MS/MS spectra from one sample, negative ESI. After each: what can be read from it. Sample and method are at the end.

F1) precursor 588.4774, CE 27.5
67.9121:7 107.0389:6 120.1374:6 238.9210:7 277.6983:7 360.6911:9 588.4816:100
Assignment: Not annotated.

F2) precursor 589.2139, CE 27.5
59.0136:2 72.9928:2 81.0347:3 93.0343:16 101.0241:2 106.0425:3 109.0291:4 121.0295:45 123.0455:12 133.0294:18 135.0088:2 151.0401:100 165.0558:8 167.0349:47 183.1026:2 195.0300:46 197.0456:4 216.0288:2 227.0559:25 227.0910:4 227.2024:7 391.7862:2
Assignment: Level 4: C26H37O15-.
Fragment ions: m/z 93.0343 C6H5O- | m/z 121.0295 C7H5O2- | m/z 123.0455 C7H7O2- | m/z 133.0294 C8H5O2- | m/z 151.0401 C8H7O3- | m/z 165.0558 C9H9O3- | m/z 167.0349 C8H7O4- | m/z 195.0300 C9H7O5- | m/z 227.0559 C10H11O6- | m/z 227.2024 C14H27O2-

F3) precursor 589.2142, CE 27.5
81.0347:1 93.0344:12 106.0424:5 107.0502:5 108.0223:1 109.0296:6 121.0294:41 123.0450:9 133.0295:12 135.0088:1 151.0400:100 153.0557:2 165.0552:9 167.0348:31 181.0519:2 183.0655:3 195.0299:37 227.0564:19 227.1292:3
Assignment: Best formula C26H38O15 as [M-H]-; not identified further.
Fragment ions: m/z 93.0344 C6H5O- | m/z 107.0502 C7H7O- | m/z 109.0296 C6H5O2- | m/z 121.0294 C7H5O2- | m/z 123.0450 C7H7O2- | m/z 133.0295 C8H5O2- | m/z 151.0400 C8H7O3- | m/z 165.0552 C9H9O3- | m/z 167.0348 C8H7O4- | m/z 195.0299 C9H7O5- | m/z 227.0564 C10H11O6-

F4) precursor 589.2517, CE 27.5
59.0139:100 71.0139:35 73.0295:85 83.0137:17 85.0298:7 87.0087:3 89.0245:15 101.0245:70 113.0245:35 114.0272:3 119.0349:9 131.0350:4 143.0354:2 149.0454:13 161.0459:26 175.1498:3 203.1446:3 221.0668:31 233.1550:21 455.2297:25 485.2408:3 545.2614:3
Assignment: Ion formula C27H41O14-; adduct and structure open. Estimated probability 1.00.
Fragment ions: m/z 59.0139 C2H3O2- | m/z 71.0139 C3H3O2- | m/z 73.0295 C3H5O2- | m/z 83.0137 C4H3O2- | m/z 85.0298 C4H5O2- | m/z 89.0245 C3H5O3- | m/z 101.0245 C4H5O3- | m/z 113.0245 C5H5O3- | m/z 119.0349 C4H7O4- | m/z 149.0454 C5H9O5- | m/z 161.0459 C6H9O5- | m/z 221.0668 C8H13O7- | m/z 233.1550 C15H21O2- | m/z 455.2297 C23H35O9-

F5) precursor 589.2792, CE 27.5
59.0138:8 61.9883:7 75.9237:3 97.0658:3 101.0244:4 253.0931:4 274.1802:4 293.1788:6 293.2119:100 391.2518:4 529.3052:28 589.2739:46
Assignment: Not annotated.

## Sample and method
Study organism: Coptis chinensis
Instrument: Q Exactive
Title: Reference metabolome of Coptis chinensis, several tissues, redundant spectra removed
